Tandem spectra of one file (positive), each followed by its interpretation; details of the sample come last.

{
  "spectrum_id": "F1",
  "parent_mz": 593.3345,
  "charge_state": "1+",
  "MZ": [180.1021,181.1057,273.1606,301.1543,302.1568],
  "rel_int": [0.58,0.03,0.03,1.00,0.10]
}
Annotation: Composition C33H45N4O6+; not identified further. Class: Tetrapyrroles and derivatives. Eluted at 6.5 min.
Annotated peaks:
180.1021 = C10H14NO2+
301.1543 = C17H21N2O3+

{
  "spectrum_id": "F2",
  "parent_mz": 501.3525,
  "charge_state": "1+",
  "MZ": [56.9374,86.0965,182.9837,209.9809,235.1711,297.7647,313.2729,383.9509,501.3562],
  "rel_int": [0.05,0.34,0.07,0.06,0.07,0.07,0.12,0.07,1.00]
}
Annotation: Unknown. Eluted at 6.5 min.

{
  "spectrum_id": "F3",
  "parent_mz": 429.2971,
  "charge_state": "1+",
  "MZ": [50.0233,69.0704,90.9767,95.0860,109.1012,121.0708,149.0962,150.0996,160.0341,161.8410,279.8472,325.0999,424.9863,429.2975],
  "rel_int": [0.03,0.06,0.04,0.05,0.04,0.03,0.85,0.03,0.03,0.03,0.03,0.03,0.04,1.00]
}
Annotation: Composition C25H42NaO4+; not identified further. Another ion of the same compound would help confirm this. Eluted at 6.7 min.
Annotated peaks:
69.0704 = C5H9+
95.0860 = C7H11+
109.1012 = C8H13+
149.0962 = C10H13O+
429.2975 = C25H42NaO4+ (precursor)

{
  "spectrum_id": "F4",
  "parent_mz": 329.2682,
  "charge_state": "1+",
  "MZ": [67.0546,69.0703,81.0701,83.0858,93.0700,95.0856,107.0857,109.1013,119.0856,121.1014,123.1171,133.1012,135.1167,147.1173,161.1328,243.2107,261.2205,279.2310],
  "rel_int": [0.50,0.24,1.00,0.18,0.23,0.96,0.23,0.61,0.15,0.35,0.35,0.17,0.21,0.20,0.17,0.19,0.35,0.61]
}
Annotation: Ion C19H37O4+, likely [M+H]+ of C19H36O4; structure open. Eluted at 6.2 min.
Annotated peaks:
67.0546 = C5H7+
69.0703 = C5H9+
81.0701 = C6H9+
83.0858 = C6H11+
93.0700 = C7H9+
95.0856 = C7H11+
107.0857 = C8H11+
109.1013 = C8H13+
119.0856 = C9H11+
121.1014 = C9H13+
123.1171 = C9H15+
133.1012 = C10H13+ (loss of C9H24O4)
135.1167 = C10H15+ (loss of C9H22O4)
147.1173 = C11H15+ (loss of C8H22O4)
161.1328 = C12H17+ (loss of C7H20O4)
243.2107 = C18H27+ (loss of CH10O4)
261.2205 = C18H29O+ (loss of CH8O3)
279.2310 = C18H31O2+ (loss of CH6O2)

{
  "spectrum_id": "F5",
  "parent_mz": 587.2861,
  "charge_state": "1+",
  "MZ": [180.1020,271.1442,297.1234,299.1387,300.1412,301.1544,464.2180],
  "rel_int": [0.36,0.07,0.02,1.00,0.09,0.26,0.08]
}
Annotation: Ion C33H39N4O6+, likely [M+H]+ of C33H38N4O6; structure open. Eluted at 6.4 min.
Ranked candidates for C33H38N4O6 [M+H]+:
44% C=CC1=C(C)C(=Cc2[nH]c(Cc3[nH]c(CC4NC(=O)C(C)=C4C=C)c(C)c3CCC(=O)O)c(CCC(=O)O)c2C)NC1=O
56% something else
Annotated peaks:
180.1020 = C10H14NO2+
271.1442 = C16H19N2O2+
299.1387 = C17H19N2O3+
301.1544 = C17H21N2O3+
464.2180 = C26H30N3O5+ (loss of C7H9NO)

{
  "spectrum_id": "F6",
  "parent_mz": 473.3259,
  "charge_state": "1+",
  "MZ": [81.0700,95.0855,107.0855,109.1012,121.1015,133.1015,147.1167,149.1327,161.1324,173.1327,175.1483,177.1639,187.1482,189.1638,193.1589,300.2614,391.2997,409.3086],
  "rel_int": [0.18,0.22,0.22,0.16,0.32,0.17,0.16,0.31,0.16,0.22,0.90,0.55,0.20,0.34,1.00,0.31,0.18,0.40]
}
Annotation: Ion C29H45O5+, likely [M+H]+ of C29H44O5; structure open. Class: Prenol lipids. Eluted at 6.1 min.
Annotated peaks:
81.0700 = C6H9+
95.0855 = C7H11+
107.0855 = C8H11+
109.1012 = C8H13+
121.1015 = C9H13+
133.1015 = C10H13+
147.1167 = C11H15+
149.1327 = C11H17+
161.1324 = C12H17+
173.1327 = C13H17+
175.1483 = C13H19+
177.1639 = C13H21+
187.1482 = C14H19+
189.1638 = C14H21+
193.1589 = C13H21O+
391.2997 = C28H39O+ (loss of CH6O4)
409.3086 = C28H41O2+ (loss of CH2O2 + H2O)

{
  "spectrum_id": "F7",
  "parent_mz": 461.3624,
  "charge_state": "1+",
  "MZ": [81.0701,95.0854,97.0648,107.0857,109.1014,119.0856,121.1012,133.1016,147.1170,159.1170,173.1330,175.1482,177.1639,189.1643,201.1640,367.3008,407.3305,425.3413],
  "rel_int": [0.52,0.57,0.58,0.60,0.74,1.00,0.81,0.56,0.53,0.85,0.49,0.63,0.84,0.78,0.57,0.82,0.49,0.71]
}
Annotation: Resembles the [M+H-H2O]+ spectrum of Panaxatriol (CC1(C)CCCC(C)(C2CCC3(C)C2C(O)CC2C4(C)CCC(O)C(C)(C)C4C(O)CC23C)O1, m/z 459.3833); the precursor differs by +O -CH2. Ion formula C29H49O4+. The link is tentative. Eluted at 5.7 min.
Annotated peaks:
81.0701 = C6H9+
95.0854 = C7H11+
97.0648 = C6H9O+
107.0857 = C8H11+
109.1014 = C8H13+
119.0856 = C9H11+
121.1012 = C9H13+
133.1016 = C10H13+
147.1170 = C11H15+
159.1170 = C12H15+
173.1330 = C13H17+
175.1482 = C13H19+
177.1639 = C13H21+
189.1643 = C14H21+
201.1640 = C15H21+
407.3305 = C29H43O+ (loss of 3 H2O)
425.3413 = C29H45O2+ (loss of 2 H2O)

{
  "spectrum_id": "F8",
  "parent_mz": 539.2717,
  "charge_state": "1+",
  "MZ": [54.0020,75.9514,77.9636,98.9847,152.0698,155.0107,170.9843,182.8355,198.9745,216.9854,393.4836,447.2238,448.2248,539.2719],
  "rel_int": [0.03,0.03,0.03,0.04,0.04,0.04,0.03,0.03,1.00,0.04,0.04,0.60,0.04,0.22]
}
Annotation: Unknown. Eluted at 6.8 min.

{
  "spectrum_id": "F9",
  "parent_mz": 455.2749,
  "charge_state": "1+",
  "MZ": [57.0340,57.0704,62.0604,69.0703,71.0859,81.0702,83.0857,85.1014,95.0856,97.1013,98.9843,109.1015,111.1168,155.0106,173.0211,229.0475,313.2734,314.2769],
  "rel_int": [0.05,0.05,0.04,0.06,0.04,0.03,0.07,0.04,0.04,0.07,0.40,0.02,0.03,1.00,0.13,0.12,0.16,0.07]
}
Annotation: Ion C21H44O8P+, likely [M+H]+ of C21H43O8P; structure open. Class: Glycerophospholipids. Eluted at 6.2 min.
Annotated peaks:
57.0340 = C3H5O+
57.0704 = C4H9+
69.0703 = C5H9+
71.0859 = C5H11+
83.0857 = C6H11+
95.0856 = C7H11+
97.1013 = C7H13+
98.9843 = H4O4P+
155.0106 = C3H8O5P+
173.0211 = C3H10O6P+
229.0475 = C6H14O7P+
313.2734 = C19H37O3+ (loss of C2H7O5P)

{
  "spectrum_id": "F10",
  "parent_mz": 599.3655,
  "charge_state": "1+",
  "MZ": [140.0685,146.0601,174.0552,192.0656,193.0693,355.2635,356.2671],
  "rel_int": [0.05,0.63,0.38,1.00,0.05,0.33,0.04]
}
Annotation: Ion C34H51N2O7+, likely [M+NH4]+ of C34H47NO7; structure open. Class: Steroids and steroid derivatives. Eluted at 5.9 min.
Ranked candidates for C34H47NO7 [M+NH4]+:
15% CC(CCC(=O)O)C1CCC2C3C(O)CC4CC(OC(=O)CC5C(=O)Nc6ccccc65)CCC4(C)C3CC(O)C12C (in silico)
85% something else
Annotated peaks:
146.0601 = C9H8NO+
174.0552 = C10H8NO2+
192.0656 = C10H10NO3+
355.2635 = C24H35O2+

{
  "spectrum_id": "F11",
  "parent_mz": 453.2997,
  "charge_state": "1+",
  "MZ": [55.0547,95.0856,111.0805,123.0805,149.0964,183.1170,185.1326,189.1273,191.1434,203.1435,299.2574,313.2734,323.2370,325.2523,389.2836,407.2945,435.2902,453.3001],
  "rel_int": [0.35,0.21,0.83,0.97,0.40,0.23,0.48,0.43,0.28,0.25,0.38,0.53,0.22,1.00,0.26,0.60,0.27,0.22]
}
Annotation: Ion C29H41O4+, likely [M+H]+ of C29H40O4; structure open. Eluted at 6.1 min.
Annotated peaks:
55.0547 = C4H7+
95.0856 = C7H11+
111.0805 = C7H11O+
123.0805 = C8H11O+
149.0964 = C10H13O+
183.1170 = C14H15+
185.1326 = C14H17+
189.1273 = C13H17O+
191.1434 = C13H19O+
203.1435 = C14H19O+
299.2574 = C18H35O3+ (loss of C11H6O)
323.2370 = C23H31O+ (loss of C6H10O3)
325.2523 = C23H33O+ (loss of C6H8O3)
389.2836 = C28H37O+ (loss of CH2O2 + H2O)
407.2945 = C28H39O2+ (loss of CH2O2)
435.2902 = C29H39O3+ (loss of H2O)
453.3001 = C29H41O4+ (precursor)

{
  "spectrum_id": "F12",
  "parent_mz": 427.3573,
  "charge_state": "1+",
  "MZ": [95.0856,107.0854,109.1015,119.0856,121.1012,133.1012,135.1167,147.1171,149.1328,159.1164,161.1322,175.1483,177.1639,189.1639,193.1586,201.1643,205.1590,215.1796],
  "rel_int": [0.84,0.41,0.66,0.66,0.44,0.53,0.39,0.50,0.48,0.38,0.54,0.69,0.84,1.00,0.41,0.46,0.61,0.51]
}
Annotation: Level 3: related to the [M+H]+ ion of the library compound, CC(=CCCC(C)C1CCC2(C)C3=CCC4C(C)(C)C(=O)CCC4(C)C3CCC12C)C(=O)O, with -CO (-27.9949 Da). Formula C29H46O2, [M+H]+. The formula is firmer than the structure. Eluted at 6.6 min.
Annotated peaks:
95.0856 = C7H11+
107.0854 = C8H11+
109.1015 = C8H13+
119.0856 = C9H11+
121.1012 = C9H13+
133.1012 = C10H13+
135.1167 = C10H15+
147.1171 = C11H15+
149.1328 = C11H17+
159.1164 = C12H15+
161.1322 = C12H17+
175.1483 = C13H19+
177.1639 = C13H21+
189.1639 = C14H21+
193.1586 = C13H21O+
201.1643 = C15H21+
205.1590 = C14H21O+
215.1796 = C16H23+

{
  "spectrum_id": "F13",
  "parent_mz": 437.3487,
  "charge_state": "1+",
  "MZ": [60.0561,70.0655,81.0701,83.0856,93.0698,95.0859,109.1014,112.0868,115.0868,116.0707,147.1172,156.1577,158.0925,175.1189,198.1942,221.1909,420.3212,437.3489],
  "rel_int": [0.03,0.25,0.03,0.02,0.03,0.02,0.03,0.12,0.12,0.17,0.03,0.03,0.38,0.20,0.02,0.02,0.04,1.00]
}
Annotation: Ion C24H45N4O3+, likely [M+H]+ of C24H44N4O3; structure open. Class: Carboxylic acids and derivatives. Eluted at 5.9 min.
Annotated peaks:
70.0655 = C4H8N+
81.0701 = C6H9+
83.0856 = C6H11+
93.0698 = C7H9+
95.0859 = C7H11+
109.1014 = C8H13+
112.0868 = C5H10N3+
115.0868 = C5H11N2O+
116.0707 = C5H10NO2+
147.1172 = C11H15+
158.0925 = C6H12N3O2+
175.1189 = C6H15N4O2+
221.1909 = C15H25O+
420.3212 = C24H42N3O3+ (loss of NH3)
437.3489 = C24H45N4O3+ (precursor)

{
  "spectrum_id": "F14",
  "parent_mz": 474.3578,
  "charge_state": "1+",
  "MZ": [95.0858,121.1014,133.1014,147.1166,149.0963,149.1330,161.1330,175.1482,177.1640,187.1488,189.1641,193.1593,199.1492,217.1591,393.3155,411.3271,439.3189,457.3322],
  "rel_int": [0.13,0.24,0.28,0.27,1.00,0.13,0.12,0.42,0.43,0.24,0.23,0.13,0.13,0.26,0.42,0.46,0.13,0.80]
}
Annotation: Composition C29H48NO4+; not identified further. Eluted at 6.3 min.
Annotated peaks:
95.0858 = C7H11+
121.1014 = C9H13+
133.1014 = C10H13+
147.1166 = C11H15+
149.0963 = C10H13O+
149.1330 = C11H17+
161.1330 = C12H17+
175.1482 = C13H19+
177.1640 = C13H21+
187.1488 = C14H19+
189.1641 = C14H21+
193.1593 = C13H21O+
199.1492 = C15H19+
217.1591 = C15H21O+
393.3155 = C28H41O+ (loss of CH7NO3)
411.3271 = C28H43O2+ (loss of CH5NO2)
439.3189 = C29H43O3+ (loss of H2O + NH3)
457.3322 = C29H45O4+ (loss of NH3)

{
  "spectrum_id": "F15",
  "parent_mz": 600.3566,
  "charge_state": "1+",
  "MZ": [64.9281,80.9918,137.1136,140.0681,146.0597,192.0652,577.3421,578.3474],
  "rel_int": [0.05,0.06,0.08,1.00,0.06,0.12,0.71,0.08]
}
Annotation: Not annotated. Eluted at 6.1 min.

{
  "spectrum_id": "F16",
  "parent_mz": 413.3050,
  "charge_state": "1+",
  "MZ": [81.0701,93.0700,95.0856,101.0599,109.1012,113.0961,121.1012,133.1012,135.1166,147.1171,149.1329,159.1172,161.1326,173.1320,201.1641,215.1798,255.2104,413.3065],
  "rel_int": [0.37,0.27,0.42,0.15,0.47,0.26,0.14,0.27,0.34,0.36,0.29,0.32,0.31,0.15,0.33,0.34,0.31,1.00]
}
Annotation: Level 3: related to the [M+H]+ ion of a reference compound, CC(=CCCC(C)C1CCC2(C)C3=CCC4C(C)(C)C(=O)CCC4(C)C3CCC12C)C(=O)O, with -C3H6 (-42.0470 Da). That gives C27H40O3 ([M+H]+). Treat the relationship as a lead only. Eluted at 6.0 min.
Annotated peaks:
81.0701 = C6H9+
93.0700 = C7H9+
95.0856 = C7H11+
109.1012 = C8H13+
121.1012 = C9H13+
133.1012 = C10H13+
135.1166 = C10H15+
147.1171 = C11H15+
149.1329 = C11H17+
159.1172 = C12H15+
161.1326 = C12H17+
173.1320 = C13H17+
201.1641 = C15H21+
215.1798 = C16H23+ (loss of C11H18O3)
413.3065 = C27H41O3+ (precursor)

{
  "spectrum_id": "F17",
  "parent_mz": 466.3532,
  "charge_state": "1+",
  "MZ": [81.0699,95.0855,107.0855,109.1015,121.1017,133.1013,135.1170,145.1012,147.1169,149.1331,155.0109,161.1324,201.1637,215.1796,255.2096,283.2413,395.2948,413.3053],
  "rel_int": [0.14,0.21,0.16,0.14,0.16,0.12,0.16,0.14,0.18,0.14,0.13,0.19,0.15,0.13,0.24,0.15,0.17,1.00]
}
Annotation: Ion C27H48NO5+, likely [M+NH4]+ of C27H44O5; structure open. Class: Steroids and steroid derivatives. Eluted at 5.9 min.
Ranked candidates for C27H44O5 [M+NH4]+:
11% CC(CCC(O)C(C)C(=O)O)C1CCC2C3C(O)C=C4CC(O)CCC4(C)C3CCC12C
4% CC(CC=CC(CO)C(=O)O)C1CCC2C3C(O)CC4CC(O)CCC4(C)C3CCC12C (in silico)
85% something else
Annotated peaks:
81.0699 = C6H9+
95.0855 = C7H11+
107.0855 = C8H11+
109.1015 = C8H13+
121.1017 = C9H13+
133.1013 = C10H13+
135.1170 = C10H15+
145.1012 = C11H13+
147.1169 = C11H15+
149.1331 = C11H17+
161.1324 = C12H17+
201.1637 = C15H21+
215.1796 = C16H23+
255.2096 = C19H27+
395.2948 = C27H39O2+ (loss of H9NO3)
413.3053 = C27H41O3+ (loss of 2 H2O + NH3)

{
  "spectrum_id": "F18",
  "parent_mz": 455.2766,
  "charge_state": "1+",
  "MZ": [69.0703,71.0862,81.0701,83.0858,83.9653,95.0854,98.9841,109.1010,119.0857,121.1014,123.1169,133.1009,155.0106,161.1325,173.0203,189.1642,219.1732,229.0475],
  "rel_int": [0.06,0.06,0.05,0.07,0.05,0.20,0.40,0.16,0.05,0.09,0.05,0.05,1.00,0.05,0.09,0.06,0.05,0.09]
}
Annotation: Composition C21H44O8P+; not identified further. Class: Glycerophospholipids. Eluted at 6.8 min.
Annotated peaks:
69.0703 = C5H9+
71.0862 = C5H11+
81.0701 = C6H9+
83.0858 = C6H11+
95.0854 = C7H11+
98.9841 = H4O4P+
109.1010 = C8H13+
119.0857 = C9H11+
121.1014 = C9H13+
123.1169 = C9H15+
133.1009 = C10H13+
155.0106 = C3H8O5P+
161.1325 = C12H17+
173.0203 = C3H10O6P+
189.1642 = C14H21+
229.0475 = C6H14O7P+

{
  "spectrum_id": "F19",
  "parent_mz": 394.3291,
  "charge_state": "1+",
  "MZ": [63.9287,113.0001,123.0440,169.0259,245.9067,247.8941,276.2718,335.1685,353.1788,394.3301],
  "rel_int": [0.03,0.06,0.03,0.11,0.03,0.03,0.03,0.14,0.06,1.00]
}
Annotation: Unknown. Eluted at 6.6 min.

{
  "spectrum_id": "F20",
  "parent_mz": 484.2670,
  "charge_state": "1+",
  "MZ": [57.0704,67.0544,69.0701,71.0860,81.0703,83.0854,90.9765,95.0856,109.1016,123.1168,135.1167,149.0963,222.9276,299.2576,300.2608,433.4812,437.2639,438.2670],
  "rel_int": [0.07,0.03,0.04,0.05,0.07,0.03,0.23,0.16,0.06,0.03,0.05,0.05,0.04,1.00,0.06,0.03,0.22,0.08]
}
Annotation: Composition C21H43NO9P+; not identified further. Class: Glycerophospholipids. Eluted at 5.6 min.
Annotated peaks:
57.0704 = C4H9+
71.0860 = C5H11+
81.0703 = C6H9+
95.0856 = C7H11+
109.1016 = C8H13+
135.1167 = C10H15+
149.0963 = C10H13O+
299.2576 = C18H35O3+ (loss of C3H8NO6P)

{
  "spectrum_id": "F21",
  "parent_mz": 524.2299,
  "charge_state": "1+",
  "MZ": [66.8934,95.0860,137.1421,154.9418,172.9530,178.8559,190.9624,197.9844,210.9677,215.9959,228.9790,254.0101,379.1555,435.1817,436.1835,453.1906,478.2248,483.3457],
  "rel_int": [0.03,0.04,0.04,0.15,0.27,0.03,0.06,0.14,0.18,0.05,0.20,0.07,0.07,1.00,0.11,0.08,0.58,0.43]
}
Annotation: No annotation. Eluted at 5.8 min.

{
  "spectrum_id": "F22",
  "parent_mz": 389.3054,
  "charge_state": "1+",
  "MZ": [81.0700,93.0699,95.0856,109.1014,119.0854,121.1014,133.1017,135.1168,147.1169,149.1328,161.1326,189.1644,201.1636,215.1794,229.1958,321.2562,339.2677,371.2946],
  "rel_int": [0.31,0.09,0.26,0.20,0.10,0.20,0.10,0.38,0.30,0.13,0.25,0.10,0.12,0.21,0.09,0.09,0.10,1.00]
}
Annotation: Composition C25H41O3+; not identified further. Eluted at 6.7 min.
Annotated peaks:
81.0700 = C6H9+
93.0699 = C7H9+
95.0856 = C7H11+
109.1014 = C8H13+
119.0854 = C9H11+
121.1014 = C9H13+
133.1017 = C10H13+
135.1168 = C10H15+
147.1169 = C11H15+
149.1328 = C11H17+
161.1326 = C12H17+
189.1644 = C14H21+
201.1636 = C15H21+ (loss of C10H20O3)
215.1794 = C16H23+ (loss of C9H18O3)
229.1958 = C17H25+ (loss of C8H16O3)
321.2562 = C24H33+ (loss of CH8O3)
339.2677 = C24H35O+ (loss of CH6O2)
371.2946 = C25H39O2+ (loss of H2O)

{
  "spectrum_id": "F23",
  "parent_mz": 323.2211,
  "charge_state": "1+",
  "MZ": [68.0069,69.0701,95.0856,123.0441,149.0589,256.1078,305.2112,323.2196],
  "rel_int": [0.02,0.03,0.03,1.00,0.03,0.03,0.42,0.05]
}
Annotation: Ion C19H31O4+, likely [M+H]+ of C19H30O4; structure open. Eluted at 5.7 min.
Ranked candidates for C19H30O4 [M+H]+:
17% O=C(O)CCCCCCCCCCCCc1cc(O)cc(O)c1 (in silico)
83% something else
Annotated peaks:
123.0441 = C7H7O2+
305.2112 = C19H29O3+ (loss of H2O)
323.2196 = C19H31O4+ (precursor)

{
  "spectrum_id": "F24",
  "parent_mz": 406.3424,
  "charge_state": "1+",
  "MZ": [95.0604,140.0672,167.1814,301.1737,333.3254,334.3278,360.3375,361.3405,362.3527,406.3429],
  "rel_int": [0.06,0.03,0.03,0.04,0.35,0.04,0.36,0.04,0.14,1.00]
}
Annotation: Ion C24H44N3O2+, likely [M+H]+ of C24H43N3O2; structure open. Eluted at 5.9 min.
Annotated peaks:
95.0604 = C5H7N2+
333.3254 = C22H41N2+ (loss of C2H3NO2)
360.3375 = C23H42N3+ (loss of CH2O2)
362.3527 = C23H44N3+ (loss of CO2)
406.3429 = C24H44N3O2+ (precursor)

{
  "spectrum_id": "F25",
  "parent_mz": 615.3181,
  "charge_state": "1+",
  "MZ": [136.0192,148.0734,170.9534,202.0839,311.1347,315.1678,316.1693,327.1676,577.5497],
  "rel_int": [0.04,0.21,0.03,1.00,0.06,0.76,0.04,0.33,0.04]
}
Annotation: Ion C33H44N4NaO6+, likely [M+Na]+ of C33H44N4O6; structure open. Eluted at 6.6 min.
Ranked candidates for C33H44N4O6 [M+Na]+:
14% C=CC1=C(C)C(Cc2[nH]c(CC3=C(CCC(=O)O)C(C)C(=CC4NC(=O)C(C)C4CC)N3)c(CCC(=O)O)c2C)NC1=O
86% something else
Annotated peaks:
148.0734 = C7H11NNaO+
202.0839 = C10H13NNaO2+
311.1347 = C13H19N4O5+

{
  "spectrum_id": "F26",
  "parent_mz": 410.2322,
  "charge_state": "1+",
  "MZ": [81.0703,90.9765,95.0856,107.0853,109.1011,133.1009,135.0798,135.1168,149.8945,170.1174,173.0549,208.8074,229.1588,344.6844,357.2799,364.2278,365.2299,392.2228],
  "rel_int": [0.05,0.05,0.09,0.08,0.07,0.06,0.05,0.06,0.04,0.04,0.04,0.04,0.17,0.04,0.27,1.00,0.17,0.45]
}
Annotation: Ion C25H32NO4+, likely [M+H]+ of C25H31NO4; structure open. Eluted at 6.1 min.
Annotated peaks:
81.0703 = C6H9+
95.0856 = C7H11+
107.0853 = C8H11+
109.1011 = C8H13+
133.1009 = C10H13+
135.0798 = C9H11O+
135.1168 = C10H15+
170.1174 = C9H16NO2+
229.1588 = C16H21O+ (loss of C9H11NO3)
364.2278 = C24H30NO2+ (loss of CH2O2)
392.2228 = C25H30NO3+ (loss of H2O)

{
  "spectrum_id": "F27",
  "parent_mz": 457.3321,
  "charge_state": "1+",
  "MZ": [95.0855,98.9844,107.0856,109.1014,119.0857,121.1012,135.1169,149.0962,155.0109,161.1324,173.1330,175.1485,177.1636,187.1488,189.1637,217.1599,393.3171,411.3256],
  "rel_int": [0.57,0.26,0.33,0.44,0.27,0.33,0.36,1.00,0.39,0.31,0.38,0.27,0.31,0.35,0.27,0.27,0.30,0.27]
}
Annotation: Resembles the [M+H]+ spectrum of Betulonic acid (C=C(C)C1CCC2(C(=O)O)CCC3(C)C(CCC4C5(C)CCC(=O)C(C)(C)C5CCC43C)C12, m/z 455.3520); the precursor differs by +O -CH2. Likely C29H44O4, observed as [M+H]+. The scaffold is a hypothesis. Eluted at 6.4 min.
Annotated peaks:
95.0855 = C7H11+
107.0856 = C8H11+
109.1014 = C8H13+
119.0857 = C9H11+
121.1012 = C9H13+
135.1169 = C10H15+
149.0962 = C10H13O+
161.1324 = C12H17+
173.1330 = C13H17+
175.1485 = C13H19+
177.1636 = C13H21+
187.1488 = C14H19+
189.1637 = C14H21+
217.1599 = C15H21O+
393.3171 = C28H41O+ (loss of CH2O2 + H2O)
411.3256 = C28H43O2+ (loss of CH2O2)

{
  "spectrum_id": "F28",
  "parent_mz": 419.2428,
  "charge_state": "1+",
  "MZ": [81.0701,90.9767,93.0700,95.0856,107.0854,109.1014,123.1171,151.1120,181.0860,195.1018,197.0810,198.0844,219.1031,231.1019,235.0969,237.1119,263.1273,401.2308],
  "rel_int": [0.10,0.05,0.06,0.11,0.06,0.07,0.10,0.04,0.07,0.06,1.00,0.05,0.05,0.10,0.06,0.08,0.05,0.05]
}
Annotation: Composition C24H35O6+; not identified further. Class: Prenol lipids. Eluted at 6.6 min.
Annotated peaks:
81.0701 = C6H9+
93.0700 = C7H9+
95.0856 = C7H11+
107.0854 = C8H11+
109.1014 = C8H13+
123.1171 = C9H15+
151.1120 = C10H15O+
181.0860 = C10H13O3+
195.1018 = C11H15O3+
197.0810 = C10H13O4+
231.1019 = C14H15O3+ (loss of C10H20O3)
235.0969 = C13H15O4+ (loss of C11H20O2)
237.1119 = C13H17O4+ (loss of C11H18O2)
263.1273 = C15H19O4+ (loss of C9H16O2)
401.2308 = C24H33O5+ (loss of H2O)

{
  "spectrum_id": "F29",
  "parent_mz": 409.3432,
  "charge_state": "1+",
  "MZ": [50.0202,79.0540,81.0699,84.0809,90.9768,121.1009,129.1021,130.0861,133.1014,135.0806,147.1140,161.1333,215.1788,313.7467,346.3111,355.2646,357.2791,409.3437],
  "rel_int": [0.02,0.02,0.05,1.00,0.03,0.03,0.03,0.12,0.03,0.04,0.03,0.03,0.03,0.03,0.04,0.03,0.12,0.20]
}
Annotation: Ion C24H45N2O3+, likely [M+H]+ of C24H44N2O3; structure open. Class: Carboxylic acids and derivatives. Eluted at 5.9 min.
Annotated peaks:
81.0699 = C6H9+
84.0809 = C5H10N+
130.0861 = C6H12NO2+
346.3111 = C23H40NO+ (loss of CH5NO2)
409.3437 = C24H45N2O3+ (precursor)
